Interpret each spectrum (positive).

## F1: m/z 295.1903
81.070, 23 [C6H9+]; 95.086, 54 [C7H11+]; 97.065, 61 [C6H9O+ loss of C11H18O3]; 107.086, 54 [C8H11+ loss of C9H16O4]; 109.065, 26 [C7H9O+ loss of C10H18O3]; 109.101, 100 [C8H13+ loss of C9H14O4]; 119.086, 34 [C9H11+ loss of C8H16O4]; 121.101, 52; 123.081, 91; 123.117, 39 [C9H15+ loss of C8H12O4]
125.096, 30 [C8H13O+ loss of C9H14O3]; 133.101, 29; 135.117, 26; 137.096, 64; 149.132, 79 [C11H17+ loss of C6H10O4]; 155.107, 23 [C9H15O2+ loss of C8H12O2]; 159.117, 22 [C12H15+ loss of C5H12O4]; 161.132, 21 [C12H17+ loss of C5H10O4]; 235.205, 24; 277.179, 26
277.215, 23; 295.189, 21 [C17H27O4+ (precursor)]
Call: Composition C17H27O4+; not identified further. Confidence 0.99. Observed at 9.0 min.

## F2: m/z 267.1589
81.070, 39 [C6H9+ loss of C9H14O4]; 93.070, 28 [C7H9+ loss of C8H14O4]; 95.050, 26 [C6H7O+ loss of C9H16O3]; 95.086, 56 [C7H11+ loss of C8H12O4]; 97.065, 25 [C6H9O+ loss of C9H14O3]; 107.086, 50 [C8H11+ loss of C7H12O4]; 109.065, 55 [C7H9O+ loss of C8H14O3]; 109.101, 70 [C8H13+ loss of C7H10O4]; 119.086, 34 [C9H11+ loss of C6H12O4]; 121.101, 51
123.081, 100; 123.117, 29 [C9H15+ loss of C6H8O4]; 133.101, 35; 135.117, 23; 137.096, 22; 147.117, 22 [C11H15+ loss of C4H8O4]; 169.086, 52 [C9H13O3+ loss of C6H10O]; 189.127, 28 [C13H17O+ loss of C2H6O3]; 207.138, 21 [C13H19O2+ loss of C2H4O2]; 249.149, 27 [C15H21O3+ loss of H2O]
249.185, 69; 267.160, 32 [C15H23O4+ (precursor)]
Call: Composition C15H23O4+; not identified further. Confidence 1.00. Observed at 9.0 min.

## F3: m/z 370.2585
81.070, 26 [C6H9+]; 83.086, 45 [C6H11+]; 85.065, 20 [C5H9O+]; 93.070, 35 [C7H9+]; 95.050, 42 [C6H7O+]; 95.086, 65 [C7H11+]; 107.086, 42 [C8H11+]; 109.065, 100 [C7H9O+]; 109.101, 35 [C8H13+]; 111.081, 19 [C7H11O+]
113.060, 28 [C6H9O2+]; 119.086, 20 [C9H11+]; 121.101, 21; 123.081, 32; 133.101, 20; 135.080, 41; 137.096, 21; 147.117, 19 [C11H15+]; 149.096, 45; 153.091, 28 [C9H13O2+]
165.127, 55 [C11H17O+]; 171.101, 20 [C9H15O3+ loss of C11H21NO2]
Call: C20H36NO5+; most likely C20H32O5 as [M+NH4]+. No structure assigned. Confidence 0.95. Observed at 9.0 min.

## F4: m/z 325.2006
81.070, 22 [C6H9+]; 93.070, 15 [C7H9+]; 95.086, 31 [C7H11+]; 97.065, 22 [C6H9O+]; 107.086, 24 [C8H11+]; 109.065, 51 [C7H9O+]; 109.101, 37 [C8H13+]; 111.081, 16 [C7H11O+]; 113.060, 16 [C6H9O2+]; 119.086, 19 [C9H11+]
121.101, 70; 123.081, 100; 123.117, 16 [C9H15+]; 125.096, 15 [C8H13O+]; 133.101, 15; 137.096, 18; 139.112, 24 [C9H15O+ loss of C9H14O4]; 163.112, 32 [C11H15O+ loss of C7H14O4]; 169.086, 61 [C9H13O3+ loss of C9H16O2]; 185.132, 18
203.143, 14 [C14H19O+ loss of C4H10O4]; 267.159, 36 [C15H23O4+ loss of C3H6O]
Call: Composition C18H29O5+; not identified further. Confidence 0.99. Observed at 9.0 min.

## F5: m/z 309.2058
81.070, 30 [C6H9+]; 93.070, 22 [C7H9+]; 95.086, 49 [C7H11+]; 97.065, 28 [C6H9O+]; 99.081, 19 [C6H11O+]; 107.086, 43 [C8H11+]; 109.065, 31 [C7H9O+]; 109.102, 58 [C8H13+]; 111.081, 30 [C7H11O+ loss of C11H18O3]; 113.060, 20 [C6H9O2+ loss of C12H20O2]
119.086, 34 [C9H11+ loss of C9H18O4]; 121.101, 54; 123.081, 100; 123.117, 25 [C9H15+ loss of C9H14O4]; 125.096, 21 [C8H13O+ loss of C10H16O3]; 133.101, 28; 135.117, 20; 137.096, 31; 147.117, 23 [C11H15+ loss of C7H14O4]; 163.112, 22 [C11H15O+ loss of C7H14O3]
291.195, 54 [C18H27O3+ loss of H2O]; 309.205, 41 [C18H29O4+ (precursor)]
Call: Composition C18H29O4+; not identified further. Confidence 0.98. Observed at 9.0 min.

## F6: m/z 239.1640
81.070, 15 [C6H9+ loss of C8H14O3]; 95.086, 27 [C7H11+ loss of C7H12O3]; 107.086, 27 [C8H11+ loss of C6H12O3]; 109.065, 19 [C7H9O+ loss of C7H14O2]; 109.102, 32 [C8H13+ loss of C6H10O3]; 113.060, 26 [C6H9O2+ loss of C8H14O]; 119.086, 26 [C9H11+ loss of C5H12O3]; 121.101, 41; 123.081, 100; 123.117, 19 [C9H15+ loss of C5H8O3]
133.101, 21; 135.117, 26; 137.096, 20; 147.117, 17 [C11H15+ loss of C3H8O3]; 161.133, 34 [C12H17+ loss of C2H6O3]; 163.112, 30 [C11H15O+ loss of C3H8O2]; 165.091, 52 [C10H13O2+ loss of C4H10O]; 175.148, 21 [C13H19+ loss of CH2O2 + H2O]; 179.107, 15 [C11H15O2+ loss of C3H8O]; 179.143, 48 [C12H19O+ loss of C2H4O2]
221.154, 25 [C14H21O2+ loss of H2O]; 239.164, 26 [C14H23O3+ (precursor)]
Call: Composition C14H23O3+; not identified further. Confidence 1.00. Observed at 9.0 min.

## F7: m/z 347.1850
101.060, 48 [C5H9O2+]; 121.101, 10; 123.081, 11; 129.055, 44 [C6H9O3+]; 133.101, 22; 135.080, 11; 145.101, 10; 149.060, 10 [C9H9O2+ loss of C11H18O3]; 157.101, 100 [C12H13+ loss of C8H14O5]; 159.117, 9 [C12H15+ loss of C8H12O5]
173.132, 52 [C13H17+ loss of C7H10O5]; 175.112, 16 [C12H15O+ loss of C8H12O4]; 181.086, 24 [C10H13O3+ loss of C10H14O2]; 191.070, 12 [C11H11O3+ loss of C9H16O2]; 209.081, 41 [C11H13O4+ loss of C9H14O]; 223.148, 15 [C17H19+ loss of C3H8O5]; 269.153, 16 [C18H21O2+ loss of C2H6O3]; 283.169, 61 [C19H23O2+ loss of CH2O2 + H2O]; 293.153, 12 [C20H21O2+ loss of 3 H2O]; 301.180, 30 [C19H25O3+ loss of CH2O2]
311.164, 19 [C20H23O3+ loss of 2 H2O]; 347.183, 28 [C20H27O5+ (precursor)]
Call: Composition C20H27O5+; not identified further. Confidence 1.00. Observed at 9.1 min.

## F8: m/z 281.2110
81.071, 20 [C6H9+]; 83.086, 14 [C6H11+ loss of C11H18O3]; 93.070, 15 [C7H9+ loss of C10H20O3]; 95.086, 47 [C7H11+ loss of C10H18O3]; 107.086, 33 [C8H11+ loss of C9H18O3]; 109.065, 12 [C7H9O+ loss of C10H20O2]; 109.102, 66 [C8H13+ loss of C9H16O3]; 111.081, 13 [C7H11O+ loss of C10H18O2]; 119.086, 18 [C9H11+ loss of C8H18O3]; 121.101, 40
123.081, 100; 123.117, 23 [C9H15+ loss of C8H14O3]; 133.101, 15; 135.117, 18; 147.117, 18 [C11H15+ loss of C6H14O3]; 161.133, 14 [C12H17+ loss of C5H12O3]; 177.164, 16 [C13H21+ loss of C4H8O3]; 203.143, 12 [C14H19O+ loss of C3H10O2]; 205.122, 23; 217.195, 16 [C16H25+ loss of CH2O2 + H2O]
263.164, 13; 281.211, 14 [C17H29O3+ (precursor)]
Call: Composition C17H29O3+; not identified further. Confidence 0.99. Observed at 9.1 min.

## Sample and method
Source given for the study: environmental samples
MS platform: Q Exactive
This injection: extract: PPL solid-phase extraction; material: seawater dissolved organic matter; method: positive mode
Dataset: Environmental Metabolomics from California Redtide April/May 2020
